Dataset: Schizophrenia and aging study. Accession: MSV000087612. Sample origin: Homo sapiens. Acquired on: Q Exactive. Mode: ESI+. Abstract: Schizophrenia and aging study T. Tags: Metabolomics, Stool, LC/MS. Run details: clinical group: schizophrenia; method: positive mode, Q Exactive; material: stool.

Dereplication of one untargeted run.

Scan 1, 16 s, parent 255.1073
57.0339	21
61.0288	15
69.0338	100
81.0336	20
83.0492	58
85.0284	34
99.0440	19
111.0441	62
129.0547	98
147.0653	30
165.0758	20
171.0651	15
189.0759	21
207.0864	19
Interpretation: Composition C9H19O8+; not identified further. Estimated probability 1.00.
Fragment ions: m/z 57.0339 C3H5O+ | m/z 61.0288 C2H5O2+ | m/z 69.0338 C4H5O+ | m/z 81.0336 C5H5O+ | m/z 83.0492 C5H7O+ | m/z 85.0284 C4H5O2+ | m/z 99.0440 C5H7O2+ | m/z 111.0441 C6H7O2+ | m/z 129.0547 C6H9O3+ | m/z 147.0653 C6H11O4+ | m/z 165.0758 C6H13O5+ | m/z 171.0651 C8H11O4+ | m/z 189.0759 C8H13O5+ | m/z 207.0864 C8H15O6+

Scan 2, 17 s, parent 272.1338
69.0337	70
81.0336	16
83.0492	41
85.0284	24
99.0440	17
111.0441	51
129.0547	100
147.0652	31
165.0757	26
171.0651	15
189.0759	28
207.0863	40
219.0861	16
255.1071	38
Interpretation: C9H22NO8+; most likely C9H18O8 as [M+NH4]+. No structure assigned. Estimated probability 0.98.
Fragment ions: m/z 69.0337 C4H5O+ | m/z 81.0336 C5H5O+ | m/z 83.0492 C5H7O+ | m/z 85.0284 C4H5O2+ | m/z 99.0440 C5H7O2+ | m/z 111.0441 C6H7O2+ | m/z 129.0547 C6H9O3+ | m/z 147.0652 C6H11O4+ | m/z 165.0757 C6H13O5+ | m/z 171.0651 C8H11O4+ | m/z 189.0759 C8H13O5+ | m/z 207.0863 C8H15O6+ | m/z 219.0861 C9H15O6+ | m/z 255.1071 C9H19O8+

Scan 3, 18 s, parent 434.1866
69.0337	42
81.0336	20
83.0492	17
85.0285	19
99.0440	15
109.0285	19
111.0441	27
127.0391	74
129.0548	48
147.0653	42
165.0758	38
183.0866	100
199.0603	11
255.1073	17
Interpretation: C15H32NO13+; most likely C15H28O13 as [M+NH4]+. No structure assigned. Estimated probability 0.98.
Fragment ions: m/z 69.0337 C4H5O+ | m/z 81.0336 C5H5O+ | m/z 83.0492 C5H7O+ | m/z 85.0285 C4H5O2+ | m/z 99.0440 C5H7O2+ | m/z 109.0285 C6H5O2+ | m/z 111.0441 C6H7O2+ | m/z 127.0391 C6H7O3+ | m/z 129.0548 C6H9O3+ | m/z 147.0653 C6H11O4+ | m/z 165.0758 C6H13O5+ | m/z 183.0866 C6H15O6+ | m/z 199.0603 C9H11O5+ | m/z 255.1073 C9H19O8+

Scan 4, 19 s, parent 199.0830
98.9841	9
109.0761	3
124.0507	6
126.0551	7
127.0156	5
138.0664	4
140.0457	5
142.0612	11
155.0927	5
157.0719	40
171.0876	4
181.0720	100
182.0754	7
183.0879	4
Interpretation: C7H11N4O3+; most likely C7H10N4O3 as [M+H]+. No structure assigned. Likely class: Organonitrogen compounds. Estimated probability 0.99.
Structure candidates for C7H10N4O3 [M+H]+, most likely first: 0.30 5-Acetylamino-6-amino-3-methyluracil, CC(=O)Nc1c(N)[nH]c(=O)n(C)c1=O | 0.05 6-amino-5[N-methylformylamino]-1-methyluracil, CC(=O)Nc1c(O)nc(=O)n(C)c1N | 0.05 Cn1c(=O)[nH]c(N)c(NCC=O)c1=O | 0.03 6-Amino-5-formamido-1,3-dimethyluracil, Cn1c(N)c(NC=O)c(=O)n(C)c1=O | 0.57 none of these
Fragment ions: m/z 124.0507 C5H6N3O+ | m/z 126.0551 C6H8NO2+ | m/z 138.0664 C6H8N3O+ | m/z 140.0457 C5H6N3O2+ | m/z 142.0612 C5H8N3O2+ | m/z 155.0927 C6H11N4O+ | m/z 157.0719 C5H9N4O2+ | m/z 181.0720 C7H9N4O2+

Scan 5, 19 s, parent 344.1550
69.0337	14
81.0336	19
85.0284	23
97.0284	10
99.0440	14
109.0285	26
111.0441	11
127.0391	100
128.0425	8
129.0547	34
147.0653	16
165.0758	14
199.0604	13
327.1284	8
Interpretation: C12H26NO10+; most likely C12H22O10 as [M+NH4]+. No structure assigned. Estimated probability 0.98.
Fragment ions: m/z 69.0337 C4H5O+ | m/z 81.0336 C5H5O+ | m/z 85.0284 C4H5O2+ | m/z 97.0284 C5H5O2+ | m/z 99.0440 C5H7O2+ | m/z 109.0285 C6H5O2+ | m/z 111.0441 C6H7O2+ | m/z 127.0391 C6H7O3+ | m/z 129.0547 C6H9O3+ | m/z 147.0653 C6H11O4+ | m/z 165.0758 C6H13O5+ | m/z 199.0604 C9H11O5+ | m/z 327.1284 C12H23O10+

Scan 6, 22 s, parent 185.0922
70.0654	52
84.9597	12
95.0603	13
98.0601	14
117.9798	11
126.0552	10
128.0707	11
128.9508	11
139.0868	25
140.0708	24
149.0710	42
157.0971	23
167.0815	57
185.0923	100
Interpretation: Composition C8H13N2O3+; not identified further. Estimated probability 0.96.
Fragment ions: m/z 70.0654 C4H8N+ | m/z 95.0603 C5H7N2+ | m/z 98.0601 C5H8NO+ | m/z 126.0552 C6H8NO2+ | m/z 128.0707 C6H10NO2+ | m/z 139.0868 C7H11N2O+ | m/z 140.0708 C7H10NO2+ | m/z 149.0710 C8H9N2O+ | m/z 157.0971 C7H13N2O2+ | m/z 167.0815 C8H11N2O2+ | m/z 185.0923 C8H13N2O3+ (precursor)

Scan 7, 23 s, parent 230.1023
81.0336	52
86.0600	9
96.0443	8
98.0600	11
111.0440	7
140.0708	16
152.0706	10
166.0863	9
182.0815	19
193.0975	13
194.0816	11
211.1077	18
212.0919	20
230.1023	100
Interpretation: Composition C10H16NO5+; not identified further. Estimated probability 0.93.
Fragment ions: m/z 81.0336 C5H5O+ | m/z 86.0600 C4H8NO+ | m/z 96.0443 C5H6NO+ | m/z 98.0600 C5H8NO+ | m/z 111.0440 C6H7O2+ | m/z 140.0708 C7H10NO2+ | m/z 152.0706 C8H10NO2+ | m/z 166.0863 C9H12NO2+ | m/z 182.0815 C9H12NO3+ | m/z 194.0816 C10H12NO3+ | m/z 212.0919 C10H14NO4+ | m/z 230.1023 C10H16NO5+ (precursor)

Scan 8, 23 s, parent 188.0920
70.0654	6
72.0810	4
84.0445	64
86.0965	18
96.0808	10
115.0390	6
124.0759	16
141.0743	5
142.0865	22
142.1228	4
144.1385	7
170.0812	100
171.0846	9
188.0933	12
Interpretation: Composition C8H14NO4+; not identified further. Likely class: Carboxylic acids and derivatives. Estimated probability 0.98.
Fragment ions: m/z 70.0654 C4H8N+ | m/z 72.0810 C4H10N+ | m/z 84.0445 C4H6NO+ | m/z 86.0965 C5H12N+ | m/z 96.0808 C6H10N+ | m/z 115.0390 C5H7O3+ | m/z 124.0759 C7H10NO+ | m/z 142.0865 C7H12NO2+ | m/z 170.0812 C8H12NO3+ | m/z 188.0933 C8H14NO4+ (precursor)

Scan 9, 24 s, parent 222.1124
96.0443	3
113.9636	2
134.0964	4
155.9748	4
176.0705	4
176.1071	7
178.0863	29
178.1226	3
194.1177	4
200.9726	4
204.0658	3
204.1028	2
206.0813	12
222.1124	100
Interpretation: Composition C12H16NO3+; not identified further. Estimated probability 0.99.
Fragment ions: m/z 96.0443 C5H6NO+ | m/z 134.0964 C9H12N+ | m/z 176.0705 C10H10NO2+ | m/z 176.1071 C11H14NO+ | m/z 178.0863 C10H12NO2+ | m/z 178.1226 C11H16NO+ | m/z 194.1177 C11H16NO2+ | m/z 204.1028 C12H14NO2+ | m/z 206.0813 C11H12NO3+ | m/z 222.1124 C12H16NO3+ (precursor)

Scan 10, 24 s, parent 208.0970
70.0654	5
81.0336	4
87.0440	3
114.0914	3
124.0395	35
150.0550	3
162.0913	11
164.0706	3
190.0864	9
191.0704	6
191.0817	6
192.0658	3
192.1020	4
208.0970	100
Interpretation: Composition C11H14NO3+; not identified further. Estimated probability 0.98.
Fragment ions: m/z 70.0654 C4H8N+ | m/z 81.0336 C5H5O+ | m/z 87.0440 C4H7O2+ | m/z 124.0395 C6H6NO2+ | m/z 150.0550 C8H8NO2+ | m/z 162.0913 C10H12NO+ | m/z 164.0706 C9H10NO2+ | m/z 190.0864 C11H12NO2+ | m/z 191.0704 C11H11O3+ | m/z 192.0658 C10H10NO3+ | m/z 208.0970 C11H14NO3+ (precursor)

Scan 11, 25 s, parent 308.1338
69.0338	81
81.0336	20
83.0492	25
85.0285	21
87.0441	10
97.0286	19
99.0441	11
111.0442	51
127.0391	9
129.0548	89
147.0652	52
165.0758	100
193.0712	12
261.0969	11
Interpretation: Composition C12H22NO8+; not identified further. Estimated probability 0.99.
Fragment ions: m/z 69.0338 C4H5O+ | m/z 81.0336 C5H5O+ | m/z 83.0492 C5H7O+ | m/z 85.0285 C4H5O2+ | m/z 87.0441 C4H7O2+ | m/z 97.0286 C5H5O2+ | m/z 99.0441 C5H7O2+ | m/z 111.0442 C6H7O2+ | m/z 127.0391 C6H7O3+ | m/z 129.0548 C6H9O3+ | m/z 147.0652 C6H11O4+ | m/z 165.0758 C6H13O5+ | m/z 193.0712 C7H13O6+ | m/z 261.0969 C11H17O7+

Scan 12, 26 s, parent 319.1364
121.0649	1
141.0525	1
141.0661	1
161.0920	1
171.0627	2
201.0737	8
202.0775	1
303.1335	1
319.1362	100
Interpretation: C12H24NaO8+; most likely C12H24O8 as [M+Na]+. No structure assigned. Estimated probability 0.93.
Fragment ions: m/z 121.0649 C8H9O+ | m/z 141.0525 C5H10NaO3+ | m/z 171.0627 C6H12NaO4+ | m/z 201.0737 C7H14NaO5+ | m/z 319.1362 C12H24NaO8+ (precursor)

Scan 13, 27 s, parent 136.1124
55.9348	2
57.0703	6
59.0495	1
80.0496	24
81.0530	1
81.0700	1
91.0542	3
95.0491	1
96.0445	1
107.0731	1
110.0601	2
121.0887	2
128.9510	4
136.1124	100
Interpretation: Composition C9H14N+; not identified further. Estimated probability 0.97.
Fragment ions: m/z 57.0703 C4H9+ | m/z 80.0496 C5H6N+ | m/z 91.0542 C7H7+ | m/z 136.1124 C9H14N+ (precursor)

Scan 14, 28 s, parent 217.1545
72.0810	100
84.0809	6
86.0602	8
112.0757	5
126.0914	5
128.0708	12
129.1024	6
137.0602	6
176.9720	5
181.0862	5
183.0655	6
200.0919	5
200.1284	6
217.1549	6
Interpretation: C10H21N2O3+; most likely C10H20N2O3 as [M+H]+. No structure assigned. Likely class: Carboxylic acids and derivatives. Estimated probability 0.96.
Fragment ions: m/z 72.0810 C4H10N+ | m/z 84.0809 C5H10N+ | m/z 86.0602 C4H8NO+ | m/z 112.0757 C6H10NO+ | m/z 126.0914 C7H12NO+ | m/z 128.0708 C6H10NO2+ | m/z 129.1024 C6H13N2O+ | m/z 200.1284 C10H18NO3+ | m/z 217.1549 C10H21N2O3+ (precursor)

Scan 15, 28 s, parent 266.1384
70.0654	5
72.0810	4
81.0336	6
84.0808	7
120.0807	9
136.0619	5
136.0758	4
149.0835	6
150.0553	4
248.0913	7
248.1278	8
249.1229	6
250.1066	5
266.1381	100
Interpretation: Composition C14H20NO4+; not identified further. Estimated probability 0.97.
Fragment ions: m/z 70.0654 C4H8N+ | m/z 72.0810 C4H10N+ | m/z 81.0336 C5H5O+ | m/z 84.0808 C5H10N+ | m/z 120.0807 C8H10N+ | m/z 136.0758 C8H10NO+ | m/z 149.0835 C9H11NO+• | m/z 150.0553 C8H8NO2+ | m/z 248.1278 C14H18NO3+ | m/z 250.1066 C13H16NO4+ | m/z 266.1381 C14H20NO4+ (precursor)

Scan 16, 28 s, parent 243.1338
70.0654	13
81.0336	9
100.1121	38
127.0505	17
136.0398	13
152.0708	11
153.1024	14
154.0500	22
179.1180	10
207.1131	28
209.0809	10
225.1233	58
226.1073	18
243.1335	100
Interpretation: C11H19N2O4+; most likely C11H18N2O4 as [M+H]+. No structure assigned. Estimated probability 0.72.
Fragment ions: m/z 70.0654 C4H8N+ | m/z 81.0336 C5H5O+ | m/z 100.1121 C6H14N+ | m/z 127.0505 C5H7N2O2+ | m/z 152.0708 C8H10NO2+ | m/z 153.1024 C8H13N2O+ | m/z 154.0500 C7H8NO3+ | m/z 179.1180 C10H15N2O+ | m/z 207.1131 C11H15N2O2+ | m/z 225.1233 C11H17N2O3+ | m/z 226.1073 C11H16NO4+ | m/z 243.1335 C11H19N2O4+ (precursor)

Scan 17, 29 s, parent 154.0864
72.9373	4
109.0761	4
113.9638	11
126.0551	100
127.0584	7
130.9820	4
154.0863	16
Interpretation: Composition C8H12NO2+; not identified further. Estimated probability 0.97.
Fragment ions: m/z 126.0551 C6H8NO2+ | m/z 154.0863 C8H12NO2+ (precursor)

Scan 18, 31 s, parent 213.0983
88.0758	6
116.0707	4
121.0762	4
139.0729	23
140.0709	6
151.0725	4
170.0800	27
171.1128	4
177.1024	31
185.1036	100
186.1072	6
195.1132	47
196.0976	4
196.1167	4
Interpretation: C8H13N4O3+; most likely C8H12N4O3 as [M+H]+. No structure assigned. Likely class: Diazines. Estimated probability 0.93.
Structure candidates for C8H12N4O3 [M+H]+, most likely first: 0.42 CN(C=O)c1c(N)n(C)c(=O)n(C)c1=O | 0.03 COc1nc(N)nc(OC)c1N(C)C=O (in silico) | 0.55 none of these
Fragment ions: m/z 88.0758 C4H10NO+ | m/z 140.0709 C7H10NO2+ | m/z 170.0800 C6H10N4O2+• | m/z 185.1036 C7H13N4O2+

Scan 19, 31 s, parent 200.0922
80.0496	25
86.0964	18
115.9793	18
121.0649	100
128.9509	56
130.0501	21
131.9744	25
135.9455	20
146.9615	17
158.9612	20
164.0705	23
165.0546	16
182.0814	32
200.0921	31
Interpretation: Composition C9H14NO4+; not identified further. Estimated probability 0.91.
Fragment ions: m/z 80.0496 C5H6N+ | m/z 86.0964 C5H12N+ | m/z 121.0649 C8H9O+ | m/z 130.0501 C5H8NO3+ | m/z 164.0705 C9H10NO2+ | m/z 165.0546 C9H9O3+ | m/z 182.0814 C9H12NO3+ | m/z 200.0921 C9H14NO4+ (precursor)

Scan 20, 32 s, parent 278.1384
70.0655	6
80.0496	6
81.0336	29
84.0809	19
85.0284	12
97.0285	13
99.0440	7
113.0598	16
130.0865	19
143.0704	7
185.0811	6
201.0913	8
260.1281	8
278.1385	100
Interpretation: Composition C15H20NO4+; not identified further. Estimated probability 0.93.
Fragment ions: m/z 70.0655 C4H8N+ | m/z 80.0496 C5H6N+ | m/z 81.0336 C5H5O+ | m/z 84.0809 C5H10N+ | m/z 85.0284 C4H5O2+ | m/z 97.0285 C5H5O2+ | m/z 99.0440 C5H7O2+ | m/z 113.0598 C6H9O2+ | m/z 130.0865 C6H12NO2+ | m/z 143.0704 C7H11O3+ | m/z 185.0811 C9H13O4+ | m/z 201.0913 C13H13O2+ | m/z 260.1281 C15H18NO3+ | m/z 278.1385 C15H20NO4+ (precursor)

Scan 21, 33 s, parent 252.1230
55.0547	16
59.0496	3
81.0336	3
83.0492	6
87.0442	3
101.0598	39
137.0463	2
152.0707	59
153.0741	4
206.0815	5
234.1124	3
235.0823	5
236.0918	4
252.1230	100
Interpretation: Composition C13H18NO4+; not identified further. Estimated probability 1.00.
Fragment ions: m/z 55.0547 C4H7+ | m/z 59.0496 C3H7O+ | m/z 81.0336 C5H5O+ | m/z 83.0492 C5H7O+ | m/z 87.0442 C4H7O2+ | m/z 101.0598 C5H9O2+ | m/z 152.0707 C8H10NO2+ | m/z 206.0815 C11H12NO3+ | m/z 234.1124 C13H16NO3+ | m/z 236.0918 C12H14NO4+ | m/z 252.1230 C13H18NO4+ (precursor)

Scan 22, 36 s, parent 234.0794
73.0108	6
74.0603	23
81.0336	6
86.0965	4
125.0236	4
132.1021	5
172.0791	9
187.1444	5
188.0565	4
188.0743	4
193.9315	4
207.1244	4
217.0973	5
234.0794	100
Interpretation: Best ion formula, uncertain: C9H16NO4S+. Estimated probability 0.59.
Fragment ions: m/z 73.0108 C3H5S+ | m/z 74.0603 C3H8NO+ | m/z 81.0336 C5H5O+ | m/z 86.0965 C5H12N+ | m/z 125.0236 C6H5O3+ | m/z 132.1021 C6H14NO2+ | m/z 172.0791 C8H14NOS+ | m/z 188.0743 C8H14NO2S+ | m/z 234.0794 C9H16NO4S+ (precursor)

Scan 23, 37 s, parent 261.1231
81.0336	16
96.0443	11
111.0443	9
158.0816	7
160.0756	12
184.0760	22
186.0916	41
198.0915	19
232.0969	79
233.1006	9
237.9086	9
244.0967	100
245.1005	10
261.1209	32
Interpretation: C14H17N2O3+; most likely C14H16N2O3 as [M+H]+. No structure assigned. Estimated probability 0.84.
Structure candidates for C14H16N2O3 [M+H]+, most likely first: 0.11 O=C(O)CCC1NCCc2c1[nH]c1ccc(O)cc21 (in silico) | 0.89 none of these
Fragment ions: m/z 81.0336 C5H5O+ | m/z 96.0443 C5H6NO+ | m/z 111.0443 C6H7O2+ | m/z 158.0816 C7H12NO3+ | m/z 160.0756 C10H10NO+ | m/z 184.0760 C12H10NO+ | m/z 186.0916 C12H12NO+ | m/z 198.0915 C13H12NO+ | m/z 232.0969 C13H14NO3+ | m/z 244.0967 C14H14NO3+ | m/z 261.1209 C14H17N2O3+ (precursor)

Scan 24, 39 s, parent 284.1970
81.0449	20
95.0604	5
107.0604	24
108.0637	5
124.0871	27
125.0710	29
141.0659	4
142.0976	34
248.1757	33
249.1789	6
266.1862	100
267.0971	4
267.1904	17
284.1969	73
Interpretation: C14H26N3O3+; most likely C14H25N3O3 as [M+H]+. No structure assigned. Estimated probability 0.97.
Structure candidates for C14H25N3O3 [M+H]+, most likely first: 0.07 CCCCCC(O)CC(=O)NC(CO)Cc1cnc[nH]1 (in silico) | 0.03 CCC(O)CCCCC(=O)NC(CO)Cc1cnc[nH]1 (in silico) | 0.03 O=C(CCCCCCCO)NC(CO)Cc1cnc[nH]1 (in silico) | 0.87 none of these
Fragment ions: m/z 81.0449 C4H5N2+ | m/z 95.0604 C5H7N2+ | m/z 107.0604 C6H7N2+ | m/z 124.0871 C6H10N3+ | m/z 125.0710 C6H9N2O+ | m/z 142.0976 C6H12N3O+ | m/z 248.1757 C14H22N3O+ | m/z 266.1862 C14H24N3O2+ | m/z 284.1969 C14H26N3O3+ (precursor)

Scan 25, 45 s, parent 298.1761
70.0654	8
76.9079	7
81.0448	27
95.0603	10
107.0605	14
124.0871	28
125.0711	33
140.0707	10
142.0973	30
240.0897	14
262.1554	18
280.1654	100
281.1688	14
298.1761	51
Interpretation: C14H24N3O4+; most likely C14H23N3O4 as [M+H]+. No structure assigned. Likely class: Fatty Acyls. Estimated probability 0.91.
Structure candidates for C14H23N3O4 [M+H]+, most likely first: 0.20 O=C(O)CCCCCCC(=O)NC(CO)Cc1cnc[nH]1 (in silico) | 0.80 none of these
Fragment ions: m/z 70.0654 C4H8N+ | m/z 81.0448 C4H5N2+ | m/z 95.0603 C5H7N2+ | m/z 107.0605 C6H7N2+ | m/z 124.0871 C6H10N3+ | m/z 125.0711 C6H9N2O+ | m/z 140.0707 C7H10NO2+ | m/z 142.0973 C6H12N3O+ | m/z 262.1554 C14H20N3O2+ | m/z 280.1654 C14H22N3O3+ | m/z 298.1761 C14H24N3O4+ (precursor)

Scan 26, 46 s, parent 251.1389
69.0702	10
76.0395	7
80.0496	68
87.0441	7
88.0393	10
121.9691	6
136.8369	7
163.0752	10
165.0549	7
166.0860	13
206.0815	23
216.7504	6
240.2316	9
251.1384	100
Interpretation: Composition C13H19N2O3+; not identified further. Estimated probability 0.91.
Fragment ions: m/z 69.0702 C5H9+ | m/z 76.0395 C2H6NO2+ | m/z 80.0496 C5H6N+ | m/z 87.0441 C4H7O2+ | m/z 88.0393 C3H6NO2+ | m/z 163.0752 C10H11O2+ | m/z 165.0549 C9H9O3+ | m/z 166.0860 C9H12NO2+ | m/z 206.0815 C11H12NO3+ | m/z 251.1384 C13H19N2O3+ (precursor)

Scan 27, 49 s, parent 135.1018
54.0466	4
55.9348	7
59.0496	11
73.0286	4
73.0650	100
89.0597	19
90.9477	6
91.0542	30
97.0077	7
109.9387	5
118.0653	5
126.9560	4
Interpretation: C6H15O3+; most likely C6H14O3 as [M+H]+. No structure assigned. Likely class: Organooxygen compounds. Estimated probability 0.96.
Fragment ions: m/z 59.0496 C3H7O+ | m/z 73.0286 C3H5O2+ | m/z 73.0650 C4H9O+ | m/z 89.0597 C4H9O2+

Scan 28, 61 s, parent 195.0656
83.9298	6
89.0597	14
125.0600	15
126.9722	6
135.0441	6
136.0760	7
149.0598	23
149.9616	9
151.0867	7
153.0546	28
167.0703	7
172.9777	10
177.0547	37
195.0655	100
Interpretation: C10H11O4+; most likely C10H10O4 as [M+H]+. No structure assigned. Estimated probability 0.96.
Fragment ions: m/z 125.0600 C7H9O2+ | m/z 135.0441 C8H7O2+ | m/z 149.0598 C9H9O2+ | m/z 153.0546 C8H9O3+ | m/z 167.0703 C9H11O3+ | m/z 177.0547 C10H9O3+ | m/z 195.0655 C10H11O4+ (precursor)

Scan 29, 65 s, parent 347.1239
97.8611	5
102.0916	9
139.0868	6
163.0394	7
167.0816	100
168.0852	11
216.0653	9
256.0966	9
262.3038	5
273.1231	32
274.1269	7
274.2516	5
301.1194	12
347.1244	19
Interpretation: C17H19N2O6+; most likely C17H18N2O6 as [M+H]+. No structure assigned. Estimated probability 0.95.
Fragment ions: m/z 102.0916 C5H12NO+ | m/z 139.0868 C7H11N2O+ | m/z 163.0394 C9H7O3+ | m/z 167.0816 C8H11N2O2+ | m/z 216.0653 C12H10NO3+ | m/z 256.0966 C15H14NO3+ | m/z 273.1231 C15H17N2O3+ | m/z 301.1194 C16H17N2O4+ | m/z 347.1244 C17H19N2O6+ (precursor)

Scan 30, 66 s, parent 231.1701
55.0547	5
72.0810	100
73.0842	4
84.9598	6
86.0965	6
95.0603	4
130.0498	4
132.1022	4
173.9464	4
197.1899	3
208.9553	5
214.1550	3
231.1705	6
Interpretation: C11H23N2O3+; most likely C11H22N2O3 as [M+H]+. No structure assigned. Likely class: Carboxylic acids and derivatives. Estimated probability 0.97.
Structure candidates for C11H22N2O3 [M+H]+, most likely first: 0.08 Valylleucine, CC(C)CC(NC(=O)C(N)C(C)C)C(=O)O | 0.05 ValylIsoleucine, CCC(C)C(NC(=O)C(N)C(C)C)C(=O)O | 0.87 none of these
Fragment ions: m/z 55.0547 C4H7+ | m/z 72.0810 C4H10N+ | m/z 86.0965 C5H12N+ | m/z 95.0603 C5H7N2+ | m/z 231.1705 C11H23N2O3+ (precursor)
